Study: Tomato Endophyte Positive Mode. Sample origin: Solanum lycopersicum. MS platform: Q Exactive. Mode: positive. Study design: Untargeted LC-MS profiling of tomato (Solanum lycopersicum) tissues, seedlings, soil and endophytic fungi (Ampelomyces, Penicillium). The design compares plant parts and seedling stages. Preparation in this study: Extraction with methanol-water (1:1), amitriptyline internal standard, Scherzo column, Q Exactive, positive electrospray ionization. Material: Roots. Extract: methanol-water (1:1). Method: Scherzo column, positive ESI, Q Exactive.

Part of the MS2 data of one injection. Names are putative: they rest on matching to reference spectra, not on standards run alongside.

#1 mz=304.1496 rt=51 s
81.0448,163 [C4H5N2+]
83.0604,20
85.0285,59 [C4H5O2+]
95.0604,65 [C5H7N2+]
107.0604,23
124.0869,518 [C6H10N3+]
125.0709,54 [C6H9N2O+]
142.0975,999 [C6H12N3O+]
166.0976,60 [C8H12N3O+]
184.1079,57 [C8H14N3O2+]
220.1078,24
258.9634,43
268.1289,48 [C12H18N3O4+]
275.9422,36
304.1495,306 [precursor]
Interpretation: Ion C12H22N3O6+, likely [M+H]+ of C12H21N3O6; structure open. Estimated probability 0.99.
Ranked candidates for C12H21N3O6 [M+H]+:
NC(COC1OC(CO)C(O)C(O)C1O)Cc1c[nH]cn1 (in silico) 0.16
something else 0.84

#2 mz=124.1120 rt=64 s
70.0654,23 [C4H8N+]
78.0628,80
80.0495,20 [C5H6N+]
81.0332,12
82.0653,41 [C5H8N+]
83.0730,19
93.0699,52 [C7H9+]
95.0858,13 [C7H11+]
96.0444,107
96.0807,189 [C6H10N+]
97.0283,53
97.0523,16
117.1023,53
119.0194,14
124.1121,999 [precursor]
Interpretation: Ion formula C8H14N+; adduct and structure open. Estimated probability 0.98.

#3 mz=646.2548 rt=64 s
79.0544,94 [C6H7+]
81.0337,33
85.0285,341 [C4H5O2+]
95.0492,23
97.0284,96 [C5H5O2+]
98.0600,95 [C5H8NO+]
99.0439,22
107.0491,35
109.0284,35
116.0706,43 [C5H10NO2+]
124.0757,33
125.0596,459 [C7H9O2+]
127.0389,101 [C6H7O3+]
142.0862,979 [C7H12NO2+]
145.0495,119 [C6H9O4+]
160.0968,999 [C7H14NO3+]
163.0602,27
304.1388,24
322.1490,69 [C13H24NO8+]
646.2574,32 [precursor]
Interpretation: Ion formula C25H44NO18+; adduct and structure open. Likely class: Organooxygen compounds. Estimated probability 0.94.

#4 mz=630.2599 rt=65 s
71.0494,201 [C4H7O+]
79.0544,104 [C6H7+]
83.0492,42 [C5H7O+]
85.0285,313 [C4H5O2+]
95.0491,27
98.0600,109 [C5H8NO+]
107.0490,38
111.0440,22
116.0705,43 [C5H10NO2+]
124.0758,29
125.0596,468 [C7H9O2+]
129.0546,94 [C6H9O3+]
142.0862,999 [C7H12NO2+]
147.0653,25
160.0968,925 [C7H14NO3+]
322.1494,35
630.2600,26 [precursor]
Interpretation: Ion formula C25H44NO17+; adduct and structure open. Likely class: Organooxygen compounds. Estimated probability 0.98.

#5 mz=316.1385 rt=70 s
84.0809,76 [C5H10N+]
85.0285,68 [C4H5O2+]
91.0542,41 [C7H7+]
97.0284,35
99.0443,23
107.0490,70 [C7H7O+]
119.0492,60 [C8H7O+]
120.0807,27
121.0648,132 [C8H9O+]
127.0390,36
135.0679,50
136.0757,259 [C8H10NO+]
137.0597,235 [C8H9O2+]
146.0599,42 [C9H8NO+]
148.0756,263 [C9H10NO+]
150.0915,30
154.0861,147 [C8H12NO2+]
160.0758,121 [C10H10NO+]
178.0860,35
190.0860,22
202.0865,37
262.1073,38
280.1174,999 [C14H18NO5+]
298.1275,95 [C14H20NO6+]
316.1379,106 [precursor]
Interpretation: Ion C14H22NO7+, likely [M+H]+ of C14H21NO7; structure open. Estimated probability 0.99.
Ranked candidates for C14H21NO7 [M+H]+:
Oc1ccc(C(O)CNCC2(O)OCC(O)C(O)C2O)cc1 (in silico) 0.06
OCC1OC(O)(CNCC(O)c2ccc(O)cc2)C(O)C1O (in silico) 0.05
something else 0.89

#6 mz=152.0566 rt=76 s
91.0542,11
92.0575,35
107.0493,8
108.0808,7
109.0510,15 [C4H5N4+]
110.0350,61 [C4H4N3O+]
119.0492,6
120.0526,28
128.0455,40
134.0461,8 [C5H4N5+]
134.0598,7
135.0301,100 [C5H3N4O+]
136.0143,7
137.0554,6
152.0568,999 [precursor]
Interpretation: Ion formula C5H6N5O+; adduct and structure open. Estimated probability 1.00.

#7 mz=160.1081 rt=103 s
72.9373,21
74.0715,105
86.0601,328 [C4H8NO+]
87.0441,559 [C4H7O2+]
90.9478,16
97.0761,27 [C5H9N2+]
104.0706,385 [C4H10NO2+]
113.9638,70
114.0915,14
118.0652,21
125.0710,181 [C6H9N2O+]
131.9742,31
142.0863,19
142.0977,26 [C6H12N3O+]
143.0814,16
160.1082,999 [precursor]
Interpretation: Ion C6H14N3O2+, likely [M+H]+ of C6H13N3O2; structure open. Likely class: Carboxylic acids and derivatives. Estimated probability 0.99.
Ranked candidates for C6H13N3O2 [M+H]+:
4-[(N'-methylcarbamimidoyl)amino]butanoic acid, CN=C(N)NCCCC(=O)O 0.48
something else 0.52

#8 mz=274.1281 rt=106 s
82.0653,70 [C5H8N+]
84.0445,45 [C4H6NO+]
84.0809,454 [C5H10N+]
98.0601,54 [C5H8NO+]
99.0553,36
116.0708,36
124.0394,23
126.0914,165 [C7H12NO+]
130.0500,20
142.0866,44 [C7H12NO2+]
142.1228,55 [C8H16NO+]
145.0609,36
168.1020,45 [C9H14NO2+]
170.0813,67 [C8H12NO3+]
186.1126,999 [C9H16NO3+]
199.0719,31
228.1225,29
230.1390,33
256.1179,20
274.1285,770 [precursor]
Interpretation: Best ion formula, uncertain: C12H20NO6+. Estimated probability 0.68.

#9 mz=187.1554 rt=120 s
72.0811,182 [C4H10N+]
72.9374,26
74.0604,24
81.0337,34
85.0287,34
86.0601,109 [C4H8NO+]
88.0219,37
90.9478,59
98.0602,27
105.9350,21
108.9586,23
113.1075,107
114.0915,383
114.1027,107 [C5H12N3+]
115.0866,133 [C5H11N2O+]
123.9454,42
127.0586,27
127.0756,36
127.1230,376 [C7H15N2+]
128.0791,83
128.1070,999 [C7H14NO+]
128.9508,45
129.1024,57
131.1180,95
145.1338,51 [C7H17N2O+]
146.9612,57
156.1133,72
163.9400,36
170.1289,519 [C8H16N3O+]
181.9508,39
187.1555,806 [precursor]
Interpretation: Level 3: C8H18N4O | [M+H]+ | C3:0 Agmatine or isomer | CCC(=O)NCCCCN=C(N)N. Class: Organic acids and derivatives > Carboxylic acids and derivatives.

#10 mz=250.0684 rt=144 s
72.0811,36 [C4H10N+]
84.0444,28
84.0809,127 [C5H10N+]
105.0335,476 [C7H5O+]
112.1121,168
126.0550,34 [C6H8NO2+]
134.0600,58 [C8H8NO+]
138.0556,44 [C7H8NO2+]
140.1068,40
162.0909,30
176.1070,368
190.0474,710 [C8H9NNaO3+]
193.1334,35
204.0860,23
232.1356,27
232.1543,37
233.1648,328
250.0685,999 [precursor]
Interpretation: Ion formula C10H13NNaO5+; adduct and structure open. Another ion of the same compound would help confirm this. Estimated probability 0.97.

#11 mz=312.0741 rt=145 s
74.0062,165 [C2H4NS+]
81.0336,37
84.0808,21
88.0395,21
92.0165,33
109.0282,35
111.0440,24
113.0056,31
120.0114,999 [C3H6NO2S+]
122.0271,30
127.0391,24
141.0007,36
151.0758,38
159.0110,52 [C6H7O3S+]
168.9951,30
187.0062,22
223.0271,41 [C7H11O6S+]
294.0637,69 [C10H16NO7S+]
295.0480,144 [C10H15O8S+]
312.0737,142 [precursor]
Interpretation: Formula only (level 4): ion C10H18NO8S+; adduct uncertain.

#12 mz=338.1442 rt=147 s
81.0337,108 [C5H5O+]
84.0445,350 [C4H6NO+]
84.0811,47 [C5H10N+]
85.0285,279 [C4H5O2+]
96.0443,66 [C5H6NO+]
97.0284,421 [C5H5O2+]
98.0598,61 [C5H8NO+]
114.0549,109 [C5H8NO2+]
122.0600,46 [C7H8NO+]
126.0551,61 [C6H8NO2+]
127.0390,120 [C6H7O3+]
130.0499,311 [C5H8NO3+]
130.0863,265 [C6H12NO2+]
131.0338,215 [C5H7O4+]
134.0601,110 [C8H8NO+]
136.0762,53 [C8H10NO+]
142.0500,133 [C6H8NO3+]
143.0580,47
159.0652,100 [C7H11O4+]
162.0549,173 [C9H8NO2+]
164.0707,79 [C9H10NO2+]
176.0919,309 [C7H14NO4+]
180.0656,51 [C9H10NO3+]
188.0915,51 [C8H14NO4+]
192.0656,126 [C10H10NO3+]
208.0606,263 [C10H10NO4+]
208.0966,128 [C11H14NO3+]
238.1074,126 [C12H16NO4+]
254.1022,658 [C12H16NO5+]
256.0814,50 [C11H14NO6+]
256.1181,58 [C12H18NO5+]
266.1021,47 [C13H16NO5+]
274.1287,137 [C12H20NO6+]
284.1130,52 [C13H18NO6+]
302.1229,999 [C13H20NO7+]
320.1339,783 [C13H22NO8+]
Interpretation: Ion C13H24NO9+, likely [M+H]+ of C13H23NO9; structure open. Likely class: Carboxylic acids and derivatives. Estimated probability 0.99.
Ranked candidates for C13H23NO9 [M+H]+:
CCOC(=O)CCC(NCC(=O)C(O)C(O)C(O)CO)C(=O)O (in silico) 0.15
something else 0.85

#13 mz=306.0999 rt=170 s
76.0218,145 [C2H6NS+]
79.0545,195 [C6H7+]
81.0702,59 [C6H9+]
86.0060,146 [C3H4NS+]
88.0394,442 [C3H6NO2+]
91.0543,399 [C7H7+]
93.0699,946 [C7H9+]
95.0492,489 [C6H7O+]
99.0078,433 [C4H3O3+]
103.0543,70 [C8H7+]
105.0008,162 [C3H5O2S+]
105.0700,211 [C8H9+]
107.0492,282 [C7H7O+]
111.0263,73 [C6H7S+]
119.0493,67 [C8H7O+]
120.0110,60 [C3H6NO2S+]
121.0648,999 [C8H9O+]
122.0270,813 [C3H8NO2S+]
123.0263,73 [C7H7S+]
123.0442,355 [C7H7O2+]
125.0597,272 [C7H9O2+]
132.0114,567 [C4H6NO2S+]
135.0264,142 [C8H7S+]
137.0597,285 [C8H9O2+]
141.0546,662 [C7H9O3+]
149.0604,363 [C9H9O2+]
151.0215,184 [C8H7OS+]
153.0363,136 [C8H9OS+]
155.0703,127 [C8H11O3+]
167.0704,845 [C9H11O3+]
224.0744,130 [C11H14NO2S+]
242.0853,78 [C11H16NO3S+]
270.0809,72 [C12H16NO4S+]
271.0639,116 [C12H15O5S+]
288.0900,154 [C12H18NO5S+]
306.1023,93 [precursor]
Interpretation: Ion C12H20NO6S+, likely [M+H]+ of C12H19NO6S; structure open. Likely class: Carboxylic acids and derivatives. Estimated probability 0.97.

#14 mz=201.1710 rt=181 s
70.0655,25
72.0811,181 [C4H10N+]
72.9375,25
83.0493,22
84.0445,69
84.0809,30
86.0602,89 [C4H8NO+]
86.0966,22 [C5H12N+]
90.9478,24
114.1025,22 [C5H12N3+]
115.0865,35 [C5H11N2O+]
116.0342,21
125.9609,30
127.0392,47
127.1230,321 [C7H15N2+]
128.1070,999 [C7H14NO+]
129.1023,125 [C6H13N2O+]
137.0429,23
145.1336,227 [C7H17N2O+]
155.9744,44
159.0770,42
170.1289,177 [C8H16N3O+]
177.9561,34
183.0486,130
184.1448,149 [C9H18N3O+]
201.1711,588 [precursor]
Interpretation: Level 3: related to the [M+H]+ ion of C3:0 Agmatine, CCC(=O)NCCCCN=C(N)N, with +CH2 (+14.0157 Da). 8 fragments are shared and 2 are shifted. Likely C9H20N4O, observed as [M+H]+. The formula is firmer than the structure.

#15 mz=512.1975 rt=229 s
85.0285,86 [C4H5O2+]
97.0284,25
111.0441,123 [C6H7O2+]
139.0390,638 [C7H7O3+]
145.0496,28
171.0653,999 [C8H11O4+]
447.3481,29
Interpretation: Ion C20H34NO14+, likely [M+NH4]+ of C20H30O14; structure open. Likely class: Organooxygen compounds. Estimated probability 0.99.

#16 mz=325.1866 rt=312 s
72.0810,62 [C4H10N+]
97.0760,48 [C5H9N2+]
98.0601,242 [C5H8NO+]
114.0912,58 [C6H12NO+]
114.1027,190 [C5H12N3+]
115.0865,157 [C5H11N2O+]
131.1289,20
145.0284,261 [C9H5O2+]
157.1085,782 [C6H13N4O+]
173.1399,52 [C7H17N4O+]
177.0546,999 [C10H9O3+]
185.0420,49
247.1449,81 [C14H19N2O2+]
248.1288,46 [C14H18NO3+]
290.1493,129 [C15H20N3O3+]
307.1760,395 [C15H23N4O3+]
325.1866,841 [precursor]
Interpretation: Ion C15H25N4O4+, likely [M+H]+ of C15H24N4O4; structure open. Estimated probability 0.98.
Ranked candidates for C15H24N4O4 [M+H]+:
COc1cc(C(O)CC(=O)NCCCCNC(=N)N)ccc1O (in silico) 0.19
something else 0.81

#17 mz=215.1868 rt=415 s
70.0654,81 [C4H8N+]
72.0810,214 [C4H10N+]
84.0808,30
86.0966,23
100.0758,87 [C5H10NO+]
114.1025,112 [C5H12N3+]
115.0864,29
128.1186,20
129.1022,170 [C6H13N2O+]
141.1386,296 [C8H17N2+]
142.1226,999 [C8H16NO+]
156.1383,85 [C9H18NO+]
158.9728,24
159.1491,212 [C8H19N2O+]
169.0760,57
171.9214,22
176.9726,89
184.1444,172 [C9H18N3O+]
186.9693,21
187.9166,402
198.1604,168 [C10H20N3O+]
203.9113,63
204.9404,23
204.9676,114
205.9273,394
215.1870,707 [precursor]
Interpretation: Ion C10H23N4O+, likely [M+H]+ of C10H22N4O; structure open. Likely class: Carboxylic acids and derivatives. Estimated probability 0.91.

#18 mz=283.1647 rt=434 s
72.0811,999 [C4H10N+]
89.1074,321 [C4H13N2+]
114.0916,35
126.0915,44 [C7H12NO+]
153.0547,599 [C8H9O3+]
194.0812,25
195.0655,39
265.1541,53 [C14H21N2O3+]
266.1384,278 [C14H20NO4+]
283.1648,228 [precursor]
Interpretation: Ion C14H23N2O4+, likely [M+H]+ of C14H22N2O4; structure open. Likely class: Phenols. Estimated probability 1.00.
